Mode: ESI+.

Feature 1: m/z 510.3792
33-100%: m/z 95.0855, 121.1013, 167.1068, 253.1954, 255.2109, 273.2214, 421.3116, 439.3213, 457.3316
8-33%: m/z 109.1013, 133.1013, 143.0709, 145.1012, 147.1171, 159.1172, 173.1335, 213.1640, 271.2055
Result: Peaks explained: 439.3213 C29H43O3+, 255.2109 C19H27+. Likely formula C29H48O6 ([M+NH4]+, ion C29H52NO6+). Class: Steroids and steroid derivatives. It comes off at 5.0 min.

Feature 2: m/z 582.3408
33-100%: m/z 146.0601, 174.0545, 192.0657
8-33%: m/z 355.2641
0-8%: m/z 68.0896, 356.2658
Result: Assigned ions: 192.0657 C10H10NO3+, 146.0601 C9H8NO+. Likely formula C34H47NO7 ([M+H]+, ion C34H48NO7+). Class: Steroids and steroid derivatives. It comes off at 5.9 min.
Structure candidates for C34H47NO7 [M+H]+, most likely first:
- CC(CCC(=O)O)C1CCC2C3C(O)CC4CC(OC(=O)CC5C(=O)Nc6ccccc65)CCC4(C)C3CC(O)C12C (in silico): 17%
- other: 83%

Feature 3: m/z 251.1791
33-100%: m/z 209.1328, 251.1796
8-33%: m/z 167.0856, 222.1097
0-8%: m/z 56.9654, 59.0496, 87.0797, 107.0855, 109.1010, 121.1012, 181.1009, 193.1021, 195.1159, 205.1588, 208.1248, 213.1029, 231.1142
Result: Peaks explained: 209.1328 C16H17+, 195.1159 C15H15+, 193.1021 C15H13+, 181.1009 C14H13+, 167.0856 C13H11+, 109.1010 C8H13+. Ion formula C19H23+; adduct and structure open. It comes off at 4.1 min.

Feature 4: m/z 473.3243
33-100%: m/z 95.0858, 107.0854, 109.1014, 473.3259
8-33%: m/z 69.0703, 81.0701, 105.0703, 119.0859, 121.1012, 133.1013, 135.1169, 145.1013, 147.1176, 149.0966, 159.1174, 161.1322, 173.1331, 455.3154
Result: Fragments: 107.0854 C8H11+, 95.0858 C7H11+. Ion formula C29H45O5+; adduct and structure open. It comes off at 5.0 min.

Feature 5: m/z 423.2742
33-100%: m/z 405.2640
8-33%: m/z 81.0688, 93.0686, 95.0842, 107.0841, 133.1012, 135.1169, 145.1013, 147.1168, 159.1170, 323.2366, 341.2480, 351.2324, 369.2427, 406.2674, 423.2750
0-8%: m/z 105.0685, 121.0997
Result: Main product ions: 405.2640 C24H37O5+, 369.2427 C24H33O3+, 351.2324 C24H31O2+, 341.2480 C23H33O2+, 159.1170 C12H15+, 145.1013 C11H13+. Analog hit: 12-Ketolithocholic acid | CC(CCC(=O)O)C1CCC2C3CCC4CC(O)CCC4(C)C3CC(=O)C12C | [M+H]+ | delta +31.9898 | +O2. 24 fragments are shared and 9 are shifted. So [M+H]+ of C24H38O6. The link is tentative. It comes off at 4.9 min.

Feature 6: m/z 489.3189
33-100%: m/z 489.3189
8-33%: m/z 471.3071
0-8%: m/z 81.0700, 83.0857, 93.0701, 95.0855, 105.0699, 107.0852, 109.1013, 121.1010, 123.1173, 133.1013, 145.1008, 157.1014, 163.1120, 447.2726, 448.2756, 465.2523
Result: Assigned ions: 471.3071 C27H44NaO5+, 447.2726 C24H40NaO6+, 109.1013 C8H13+. Likely formula C27H46O6 ([M+Na]+, ion C27H46NaO6+). Class: Steroids and steroid derivatives. It comes off at 4.2 min.

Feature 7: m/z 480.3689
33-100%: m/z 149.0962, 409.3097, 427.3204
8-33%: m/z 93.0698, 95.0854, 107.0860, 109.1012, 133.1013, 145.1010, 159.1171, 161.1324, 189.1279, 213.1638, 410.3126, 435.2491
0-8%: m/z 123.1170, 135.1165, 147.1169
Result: Fragments: 427.3204 C28H43O3+, 409.3097 C28H41O2+, 189.1279 C13H17O+, 149.0962 C10H13O+. Likely formula C28H46O5 ([M+NH4]+, ion C28H50NO5+). Class: Steroids and steroid derivatives. It comes off at 5.3 min.
Structure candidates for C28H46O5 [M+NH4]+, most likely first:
- CC(C=CC(C)C1CCC2C3C(O)CC4CC(O)CCC4(C)C3CC(O)C12C)C(C)C(=O)O: 12%
- CC(=CCCC(C)C1CCC2C3C(O)CC4CC(O)CC(C)C4(C)C3CC(O)C12C)C(=O)O: 5%
- Methyl-3,7,12-trihydroxycholest-24-ene-26-oate, COC(=O)C(C)=CCCC(C)C1CCC2C3C(O)CC4CC(O)CCC4(C)C3CC(O)C12C: 5%
- CC(C)C(C=CC(C)C1CCC2C3C(O)CC4CC(O)CCC4(C)C3CC(O)C12C)C(=O)O: 3%
- other: 75%

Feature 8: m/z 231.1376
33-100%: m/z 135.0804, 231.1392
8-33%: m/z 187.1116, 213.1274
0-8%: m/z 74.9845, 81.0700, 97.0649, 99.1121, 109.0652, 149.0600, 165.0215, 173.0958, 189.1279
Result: Main product ions: 187.1116 C13H15O+, 135.0804 C9H11O+. Ion formula C15H19O2+; adduct and structure open. It comes off at 5.5 min.
Structure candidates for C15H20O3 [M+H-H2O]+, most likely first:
- Cc1ccc2c(c1C)OC(C)(CCC(=O)O)CC2: 16%
- other: 84%

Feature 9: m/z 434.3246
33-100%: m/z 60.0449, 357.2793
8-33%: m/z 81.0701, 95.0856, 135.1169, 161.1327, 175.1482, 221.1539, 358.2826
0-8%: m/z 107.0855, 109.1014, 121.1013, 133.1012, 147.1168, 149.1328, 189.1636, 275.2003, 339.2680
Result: Fragment formulas: 357.2793 C24H37O2+, 161.1327 C12H17+, 81.0701 C6H9+, 60.0449 C2H6NO+. Level 3: related to the [M+H]+ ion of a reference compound, CC(C)C(NC1CCC2(C)C(C1)CC(O)C1C2CCC2(C)C(C(C)CCC(=O)O)CCC12)C(=O)O, with -C3H6O (-58.0419 Da). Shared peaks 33, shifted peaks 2. That gives C26H43NO4 ([M+H]+). The scaffold is a hypothesis. It comes off at 5.1 min.

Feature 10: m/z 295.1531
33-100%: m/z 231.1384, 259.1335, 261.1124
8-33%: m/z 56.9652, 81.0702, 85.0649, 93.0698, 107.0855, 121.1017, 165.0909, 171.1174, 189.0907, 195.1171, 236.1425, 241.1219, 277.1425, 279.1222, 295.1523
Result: Main product ions: 261.1124 C15H17O4+, 259.1335 C16H19O3+, 231.1384 C15H19O2+. Likely formula C16H22O5 ([M+H]+, ion C16H23O5+). It comes off at 4.1 min.

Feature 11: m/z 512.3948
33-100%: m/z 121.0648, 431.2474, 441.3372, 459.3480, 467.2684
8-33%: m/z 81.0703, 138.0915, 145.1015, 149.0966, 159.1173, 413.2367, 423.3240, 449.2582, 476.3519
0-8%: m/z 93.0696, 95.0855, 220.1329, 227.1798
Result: Main product ions: 459.3480 C29H47O4+, 441.3372 C29H45O3+, 423.3240 C29H43O2+, 159.1173 C12H15+, 145.1015 C11H13+, 121.0648 C8H9O+. Likely formula C29H50O6 ([M+NH4]+, ion C29H54NO6+). Class: Steroids and steroid derivatives. It comes off at 5.2 min.

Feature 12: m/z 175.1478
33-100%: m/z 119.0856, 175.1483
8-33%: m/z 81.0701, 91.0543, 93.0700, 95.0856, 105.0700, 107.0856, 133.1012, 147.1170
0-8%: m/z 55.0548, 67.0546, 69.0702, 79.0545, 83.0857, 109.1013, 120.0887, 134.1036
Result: Peaks explained: 133.1012 C10H13+, 119.0856 C9H11+, 93.0700 C7H9+. Ion formula C13H19+; adduct and structure open. It comes off at 5.1 min.

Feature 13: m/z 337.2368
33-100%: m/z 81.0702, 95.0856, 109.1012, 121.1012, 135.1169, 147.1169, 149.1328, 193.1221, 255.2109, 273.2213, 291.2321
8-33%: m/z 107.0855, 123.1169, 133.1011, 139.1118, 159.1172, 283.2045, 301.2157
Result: Fragments: 273.2213 C19H29O+, 255.2109 C19H27+, 149.1328 C11H17+. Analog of 1-Naphthalenepentanoic acid, decahydro-5-(methoxycarbonyl)-beta,5,8a-trimethyl-2-methylene- (C=C1CCC2C(C)(C(=O)OC)CCCC2(C)C1CCC(C)CC(=O)O); mass difference -14.0157, -CH2. (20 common, 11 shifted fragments) Formula C20H32O4, [M+H]+. Suggests one CH2 fewer (demethylated form or lower homolog). Treat the relationship as a lead only. It comes off at 4.9 min.

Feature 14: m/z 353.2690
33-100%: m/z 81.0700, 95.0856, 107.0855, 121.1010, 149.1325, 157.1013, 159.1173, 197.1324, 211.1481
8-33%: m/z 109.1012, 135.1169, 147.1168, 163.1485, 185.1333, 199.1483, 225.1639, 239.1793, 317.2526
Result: Fragment formulas: 159.1173 C12H15+, 95.0856 C7H11+. Likely formula C21H36O4 ([M+H]+, ion C21H37O4+). It comes off at 4.9 min.

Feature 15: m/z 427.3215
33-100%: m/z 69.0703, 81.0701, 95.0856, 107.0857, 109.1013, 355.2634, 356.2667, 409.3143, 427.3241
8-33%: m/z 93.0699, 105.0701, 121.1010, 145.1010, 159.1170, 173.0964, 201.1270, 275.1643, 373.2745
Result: Unassigned. It comes off at 5.0 min.

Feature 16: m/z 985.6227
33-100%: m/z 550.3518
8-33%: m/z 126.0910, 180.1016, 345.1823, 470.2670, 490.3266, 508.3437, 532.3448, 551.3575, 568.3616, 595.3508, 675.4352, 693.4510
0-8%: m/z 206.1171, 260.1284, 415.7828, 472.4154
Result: Not annotated. It comes off at 5.4 min.

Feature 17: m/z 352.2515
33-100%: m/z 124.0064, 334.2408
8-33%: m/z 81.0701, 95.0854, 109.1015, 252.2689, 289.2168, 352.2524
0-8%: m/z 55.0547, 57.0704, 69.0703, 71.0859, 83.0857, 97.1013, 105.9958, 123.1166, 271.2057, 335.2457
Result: Fragment formulas: 334.2408 C17H36NO3S+, 124.0064 C2H6NO3S+, 81.0701 C6H9+. Likely formula C17H37NO4S ([M+H]+, ion C17H38NO4S+). Class: Organic sulfonic acids and derivatives. It comes off at 5.7 min.
Structure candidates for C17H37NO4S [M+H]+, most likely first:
- Capnine, CC(C)CCCCCCCCCCCC(O)C(N)CS(=O)(=O)O: 30%
- CCCCCCCCCCCCCCC(O)C(N)CS(=O)(=O)O (in silico): 8%
- other: 62%

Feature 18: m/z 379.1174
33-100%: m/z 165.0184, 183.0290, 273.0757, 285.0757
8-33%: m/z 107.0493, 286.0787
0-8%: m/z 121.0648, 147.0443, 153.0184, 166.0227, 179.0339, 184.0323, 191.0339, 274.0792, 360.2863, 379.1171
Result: Fragment formulas: 285.0757 C16H13O5+, 273.0757 C15H13O5+, 183.0290 C8H7O5+, 165.0184 C8H5O4+. Ion formula C22H19O6+; adduct and structure open. Class: Diarylheptanoids. It comes off at 5.2 min.

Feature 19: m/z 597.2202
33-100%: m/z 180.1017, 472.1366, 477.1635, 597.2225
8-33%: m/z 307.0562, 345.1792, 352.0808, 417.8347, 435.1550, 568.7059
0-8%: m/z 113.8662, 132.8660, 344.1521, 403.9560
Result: Best formula C32H31F3N2O6 as [M+H]+; not identified further. It comes off at 5.0 min.

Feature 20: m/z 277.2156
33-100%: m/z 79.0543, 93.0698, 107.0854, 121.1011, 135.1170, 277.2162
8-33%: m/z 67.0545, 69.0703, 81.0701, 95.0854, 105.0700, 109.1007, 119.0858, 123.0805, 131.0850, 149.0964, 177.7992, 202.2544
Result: Fragment formulas: 135.1170 C10H15+, 121.1011 C9H13+, 107.0854 C8H11+, 95.0854 C7H11+, 93.0698 C7H9+, 79.0543 C6H7+. Ion formula C18H29O2+; adduct and structure open. Class: Fatty Acyls. It comes off at 4.7 min.

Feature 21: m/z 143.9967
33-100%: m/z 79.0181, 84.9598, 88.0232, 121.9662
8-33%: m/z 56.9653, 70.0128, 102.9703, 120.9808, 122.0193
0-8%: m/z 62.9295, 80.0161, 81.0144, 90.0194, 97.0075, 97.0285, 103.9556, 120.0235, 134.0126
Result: Unknown. It comes off at 4.8 min.

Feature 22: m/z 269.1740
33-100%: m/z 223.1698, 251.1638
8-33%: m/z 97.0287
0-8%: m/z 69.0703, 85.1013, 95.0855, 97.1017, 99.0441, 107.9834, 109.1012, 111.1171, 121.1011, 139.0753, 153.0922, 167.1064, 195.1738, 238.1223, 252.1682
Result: Peaks explained: 251.1638 C15H23O3+, 223.1698 C14H23O2+, 97.0287 C5H5O2+. Likely formula C15H24O4 ([M+H]+, ion C15H25O4+). It comes off at 4.7 min.

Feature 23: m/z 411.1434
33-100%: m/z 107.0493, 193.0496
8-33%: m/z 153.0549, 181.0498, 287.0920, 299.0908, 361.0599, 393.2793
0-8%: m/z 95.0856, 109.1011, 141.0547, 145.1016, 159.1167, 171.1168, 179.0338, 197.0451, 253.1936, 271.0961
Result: Fragments: 287.0920 C16H15O5+, 193.0496 C10H9O4+, 107.0493 C7H7O+. Likely formula C23H22O7 ([M+H]+, ion C23H23O7+). It comes off at 5.0 min.
Structure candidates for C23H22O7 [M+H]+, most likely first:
- COc1cc(O)c(Cc2ccccc2O)c(O)c1C(=O)C(O)Cc1ccc(O)cc1 (in silico): 15%
- other: 85%

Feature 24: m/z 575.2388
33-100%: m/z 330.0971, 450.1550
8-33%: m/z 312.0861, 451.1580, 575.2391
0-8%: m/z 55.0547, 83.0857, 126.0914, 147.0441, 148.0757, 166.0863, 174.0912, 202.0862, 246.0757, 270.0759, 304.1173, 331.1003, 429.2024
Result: Unknown. It comes off at 5.0 min.

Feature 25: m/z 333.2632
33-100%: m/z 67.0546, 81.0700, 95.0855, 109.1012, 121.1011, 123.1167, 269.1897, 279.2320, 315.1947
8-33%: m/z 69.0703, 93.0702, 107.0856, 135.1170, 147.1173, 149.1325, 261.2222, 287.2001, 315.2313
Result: Peaks explained: 279.2320 C18H31O2+, 95.0855 C7H11+, 81.0700 C6H9+. Likely formula C18H36O5 ([M+H]+, ion C18H37O5+). Class: Fatty Acyls. It comes off at 4.5 min.

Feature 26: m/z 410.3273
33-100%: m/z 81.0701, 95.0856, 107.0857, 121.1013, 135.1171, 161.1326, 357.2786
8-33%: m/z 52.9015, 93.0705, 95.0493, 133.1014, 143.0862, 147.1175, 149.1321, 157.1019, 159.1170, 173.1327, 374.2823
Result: Main product ions: 357.2786 C24H37O2+, 161.1326 C12H17+, 135.1171 C10H15+, 81.0701 C6H9+. Ion formula C24H44NO4+; adduct and structure open. Class: Steroids and steroid derivatives. It comes off at 5.2 min.

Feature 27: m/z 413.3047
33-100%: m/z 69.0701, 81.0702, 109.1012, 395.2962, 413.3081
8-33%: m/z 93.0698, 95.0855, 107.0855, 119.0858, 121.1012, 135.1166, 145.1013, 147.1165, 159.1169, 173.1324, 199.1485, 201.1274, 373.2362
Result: Not annotated. It comes off at 4.7 min.

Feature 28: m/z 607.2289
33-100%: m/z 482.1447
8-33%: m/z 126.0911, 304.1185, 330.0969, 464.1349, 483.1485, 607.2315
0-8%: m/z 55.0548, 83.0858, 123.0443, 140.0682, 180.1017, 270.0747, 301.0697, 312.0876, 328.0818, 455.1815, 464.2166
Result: No confident match or formula. It comes off at 4.4 min.

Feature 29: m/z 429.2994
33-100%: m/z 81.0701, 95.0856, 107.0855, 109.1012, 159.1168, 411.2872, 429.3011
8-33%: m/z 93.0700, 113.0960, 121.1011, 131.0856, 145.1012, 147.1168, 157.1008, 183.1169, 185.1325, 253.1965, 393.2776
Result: Fragment formulas: 411.2872 C27H39O3+, 159.1168 C12H15+, 109.1012 C8H13+, 107.0855 C8H11+, 95.0856 C7H11+, 81.0701 C6H9+. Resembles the [M+H-2H2O]+ spectrum of Muricholic acid (CC(CCC(=O)O)C1CCC2C3C(O)C(O)C4CC(O)CCC4(C)C3CCC12C, m/z 373.2737); the precursor differs by +C3H4O. (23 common, 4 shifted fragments) That gives C27H41O4+. The formula is firmer than the structure. It comes off at 4.7 min.

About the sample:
Source: Rattus norvegicus
Acquired on: maXis
Sample: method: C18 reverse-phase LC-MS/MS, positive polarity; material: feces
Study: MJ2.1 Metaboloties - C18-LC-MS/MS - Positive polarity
